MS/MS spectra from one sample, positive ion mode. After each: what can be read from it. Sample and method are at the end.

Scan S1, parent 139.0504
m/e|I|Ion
93.0455|100.00|C5H5N2+ loss of CH2O2
121.0400|70.65|C6H5N2O+ loss of H2O
137.0465|21.41|
94.0485|14.77|
95.0607|12.26|C5H7N2+ loss of CO2
139.0518|11.43|
122.0433|11.37|
119.0349|8.28|
110.0362|8.20|
97.0409|5.95|
Urocanic acid, C6H6N2O2, [M+H]+, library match (level 2). SMILES O=C(O)C=Cc1c[nH]cn1. (Organoheterocyclic compounds / Azoles). RT = 20 s

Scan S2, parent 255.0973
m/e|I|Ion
139.0505|100.00|C6H7N2O2+
121.0398|65.48|C6H5N2O+
255.0970|28.98|precursor
93.0447|8.14|C5H5N2+
122.0431|6.16|
140.0528|6.04|
95.0609|3.11|
137.0471|3.02|
Ion formula C11H15N2O5+; adduct and structure open. RT = 20 s

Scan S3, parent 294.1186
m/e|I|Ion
138.0551|100.00|C7H8NO2+
144.0656|41.89|C6H10NO3+
126.0566|18.29|
96.0445|17.18|C5H6NO+
132.1017|13.54|C6H14NO2+
230.1370|10.80|
97.0290|8.00|C5H5O2+
84.0458|7.52|
109.0281|7.37|C6H5O2+
139.0560|5.13|
Ion C11H20NO8+, likely [M+H]+ of C11H19NO8; structure open. Likely class: Organooxygen compounds. RT = 22 s.
Candidates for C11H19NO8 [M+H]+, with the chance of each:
- N-Acetylmuramic Acid, CC(=O)NC1C(O)OC(CO)C(O)C1OC(C)C(=O)O: 0.49
- none of these: 0.51

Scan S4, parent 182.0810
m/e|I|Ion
91.0553|100.00|C7H7+ loss of C2H5NO3
123.0457|44.46|
119.0493|33.06|C8H7O+ loss of CH5NO2
163.0859|28.49|
136.0745|24.38|
95.0492|22.72|C6H7O+ loss of C3H5NO2
107.0475|18.66|
93.0457|11.24|
149.0660|10.22|
92.0525|9.76|
Ion formula C9H12NO3+; adduct and structure open. RT = 23 s

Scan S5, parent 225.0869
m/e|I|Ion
121.0400|100.00|C6H5N2O+
139.0504|68.95|C6H7N2O2+ loss of C4H6O2
93.0455|24.74|C5H5N2+
225.0867|10.38|precursor
95.0619|8.59|
122.0420|6.87|
147.0546|4.19|C8H7N2O+ loss of C2H6O3
140.0559|4.10|
119.0606|2.78|
94.0515|2.20|
Ion C10H13N2O4+, likely [M+H]+ of C10H12N2O4; structure open. RT = 25 s.
Candidates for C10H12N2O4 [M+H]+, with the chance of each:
- CC(CC(=O)O)OC(=O)C=Cc1c[nH]cn1 (in silico): 0.16
- 3-[1-(1-acetyloxyethyl)imidazol-4-yl]prop-2-enoic acid, CC(=O)OC(C)n1cnc(C=CC(=O)O)c1: 0.07
- O=C(O)CCCOC(=O)C=Cc1c[nH]cn1 (in silico): 0.03
- none of these: 0.74

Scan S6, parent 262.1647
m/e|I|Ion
85.0288|100.00|C4H5O2+
262.1652|58.79|precursor
144.1024|50.49|C7H14NO2+
200.1302|47.78|
103.0404|27.64|
121.0276|23.63|C7H5O2+
84.0802|16.80|C5H10N+
181.0952|15.73|
120.0825|12.61|
130.0865|11.43|C6H12NO2+
CAR 5:0;O, C12H23NO5, [M+H]+; acylcarnitine by its class-specific fragments. RT = 25 s

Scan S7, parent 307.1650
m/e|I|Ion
136.0756|100.00|C8H10NO+
164.0703|82.81|C9H10NO2+
138.0913|67.43|C8H12NO+
137.0789|19.69|
166.0873|18.58|C9H12NO2+
152.0706|16.52|C8H10NO2+
126.0927|10.16|
261.0983|6.02|
124.0766|5.25|C7H10NO+
140.0724|4.54|
Ion formula C16H23N2O4+; adduct and structure open. This ion alone may not settle the call. RT = 203 s

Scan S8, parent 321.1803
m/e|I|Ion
150.0919|100.00|C9H12NO+
108.0812|96.39|C7H10N+
136.0761|95.51|C8H10NO+
168.1024|50.88|C9H14NO2+
178.0856|33.64|C10H12NO2+
196.0966|31.18|C10H14NO3+
126.0919|24.46|C7H12NO+
151.0947|14.72|
233.1676|9.52|
137.0772|8.69|
Ion C17H25N2O4+, likely [M+H]+ of C17H24N2O4; structure open. RT = 237 s

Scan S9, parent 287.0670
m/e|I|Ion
269.0556|100.00|C14H9N2O4+ loss of H2O
213.0665|52.20|C12H9N2O2+ loss of C2H2O3
270.0579|21.20|
195.0559|15.28|C12H7N2O+ loss of C2H4O4
241.0629|15.03|
183.1047|13.33|
196.0405|13.02|
197.1180|9.94|
214.0695|9.91|
223.0524|8.92|
Ion C14H11N2O5+, likely [M+H]+ of C14H10N2O5; structure open. RT = 243 s.
Candidates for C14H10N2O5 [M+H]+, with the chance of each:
- Cinnabarin, Nc1c(C(=O)O)c2nc3c(CO)cccc3oc-2cc1=O: 0.43
- O=C(O)c1cccc2[nH]c(-c3ccc(O)c(O)c3O)nc12: 0.10
- Nc1c(CO)c2nc3c(C(=O)O)cccc3oc-2cc1=O: 0.03
- none of these: 0.44

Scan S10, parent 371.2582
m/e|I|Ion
353.2465|100.00|C24H33O2+ loss of H2O
183.1152|35.94|
197.1304|31.40|
159.1176|31.25|C12H15+
169.1001|27.32|
211.1455|27.20|
157.1019|26.83|C12H13+
252.1889|23.95|
225.1636|22.57|C17H21+
354.2502|19.54|
Ion formula C24H35O3+; adduct and structure open. RT = 256 s

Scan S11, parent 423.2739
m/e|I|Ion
341.2476|100.00|C23H33O2+ loss of CH6O4
405.2633|80.47|C24H37O5+ loss of H2O
351.2313|56.05|C24H31O2+ loss of H8O4
147.1172|49.44|C11H15+
323.2376|47.85|C23H31O+
145.1010|34.89|C11H13+
159.1178|29.42|C12H15+
199.1479|28.08|C15H19+
107.0873|24.32|
369.2403|23.18|
Ion C24H39O6+, likely [M+H]+ of C24H38O6; structure open. RT = 307 s

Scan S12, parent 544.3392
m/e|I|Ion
184.0731|100.00|C5H15NO4P+
104.1074|13.93|C5H14NO+
544.3388|11.77|precursor
185.0759|4.72|
125.0004|4.61|C2H6O4P+
526.3296|3.08|
483.2480|2.88|
86.0983|2.36|
258.1080|2.28|
Fragments are those of a lysophosphatidylcholine. Mass fits LPC 20:4, C28H50NO7P, as [M+H]+. The chain is known only by its carbons and double bonds. RT = 380 s

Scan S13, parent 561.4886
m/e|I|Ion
561.4867|100.00|precursor
543.4755|16.70|C36H63O3+ loss of H2O
307.2630|14.07|C20H35O2+
321.2792|11.46|C21H37O2+
433.4036|11.22|C29H53O2+
449.3606|11.10|
293.2469|10.80|C19H33O2+
419.3867|9.58|C28H51O2+
431.3873|9.18|C29H51O2+
525.4679|8.45|C36H61O2+ loss of 2 H2O
Ion formula C36H65O4+; adduct and structure open. Likely class: Fatty Acyls. RT = 404 s

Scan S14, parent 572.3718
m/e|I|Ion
184.0735|100.00|C5H15NO4P+
302.1399|26.42|C17H20NO4+
572.3658|18.57|precursor
298.1476|8.11|
185.0746|7.14|
104.1077|5.24|C5H14NO+
303.1451|5.04|
125.0030|4.84|
146.9839|3.18|
301.1374|3.10|
[M+H]+ of LPC 22:4, C30H54NO7P. RT = 407 s

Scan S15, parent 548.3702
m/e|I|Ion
184.0723|100.00|C9H12O4+•
548.3644|18.81|
104.1061|13.17|C5H14NO+
530.3611|8.44|C28H53NO6P+ loss of H2O
258.1074|7.26|
86.0945|6.67|
163.0597|6.09|
183.1026|5.19|C10H15O3+
366.3074|5.08|
531.3532|4.84|
lysophosphatidylcholine; LPC 20:2; C28H54NO7P; [M+H]+. RT = 414 s

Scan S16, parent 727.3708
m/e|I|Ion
454.2346|100.00|
455.2408|31.62|
453.2295|21.96|
199.1088|21.55|
182.1034|19.46|C7H12N5O+
326.1476|6.52|
181.0984|4.73|C6H14FN2O3+
599.2789|4.69|
198.1021|4.53|C12H12N3+
456.2399|4.24|
Ion C39H48FN8O5+; neutral C39H47FN8O5, RDBE 20; structure open. RT = 417 s

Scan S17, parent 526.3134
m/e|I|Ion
341.3040|100.00|C21H41O3+
211.1329|22.79|C12H19O3+
342.3071|14.99|
155.0112|12.40|C3H8O5P+
184.0753|8.75|C12H10NO+
354.2935|8.09|
212.1380|7.78|
210.1326|5.29|
88.0414|5.25|
197.1167|4.73|C11H17O3+
Ion formula C24H49NO9P+; adduct and structure open. Likely class: Glycerophospholipids. RT = 429 s

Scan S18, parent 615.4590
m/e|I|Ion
319.2238|100.00|C18H32NaO3+
321.2397|27.98|C18H34NaO3+
320.2299|19.71|
279.2331|3.02|
81.0711|2.20|
376.1242|2.15|
171.0831|2.04|
Ion formula C36H64NaO6+; adduct and structure open. RT = 435 s

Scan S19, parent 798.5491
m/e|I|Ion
538.5178|100.00|C34H68NO3+
539.5242|37.77|
326.3041|10.81|C20H40NO2+
520.5069|8.11|C34H66NO2+
540.5258|6.73|
308.2955|3.42|
521.5114|2.67|
266.2850|2.58|
312.2907|2.08|
327.3100|2.05|
Ion C40H81NO12P+, likely [M+H]+ of C40H80NO12P; structure open. Likely class: Sphingolipids. RT = 459 s

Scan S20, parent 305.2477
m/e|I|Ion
119.0860|100.00|C9H11+
107.0854|89.79|C8H11+
133.1011|81.54|C10H13+
131.0854|80.57|C10H11+
91.0535|68.51|C7H7+
147.1173|66.99|C11H15+
121.1018|65.33|C9H13+
105.0704|62.84|C8H9+
135.1155|62.65|
161.1337|59.08|
Ion formula C20H33O2+; adduct and structure open. RT = 472 s

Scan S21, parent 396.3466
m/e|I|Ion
132.1014|100.00|C6H14NO2+
86.0959|37.79|C5H12N+
296.2926|13.75|
183.1229|12.17|
205.0183|11.60|
87.0990|10.66|
329.8260|9.95|
149.1389|9.16|
167.0370|9.09|
169.0352|9.02|
Ion formula C24H46NO3+; adduct and structure open. Likely class: Carboxylic acids and derivatives. RT = 499 s

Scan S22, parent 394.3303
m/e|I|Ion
140.0715|100.00|C7H10NO2+
394.3301|65.77|precursor
128.0706|26.83|C6H10NO2+
166.0852|18.97|
266.2820|14.42|
332.3281|11.83|
316.3011|11.02|C22H38N+ loss of C2H6O3
109.1018|10.29|C8H13+
96.0463|9.41|
376.3155|8.79|
Ion formula C24H44NO3+; adduct and structure open. RT = 513 s

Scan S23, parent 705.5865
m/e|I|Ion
184.0743|100.00|C5H15NO4P+
184.0525|13.04|
205.0157|10.65|
132.1233|9.88|
299.0091|8.26|
185.0792|7.62|
202.0645|6.84|
271.1257|6.46|
197.1194|6.20|
347.1880|5.94|
Fragments are those of a sphingomyelin. Mass fits SM 34:0;O2, C39H81N2O6P, as [M+H]+. Only the total of carbons and double bonds is known. RT = 543 s

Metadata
Source: Mus musculus
Instrument: impact
Material: caecum tissue
Extract: methanol-water (1:1)
Health: healthy
Method: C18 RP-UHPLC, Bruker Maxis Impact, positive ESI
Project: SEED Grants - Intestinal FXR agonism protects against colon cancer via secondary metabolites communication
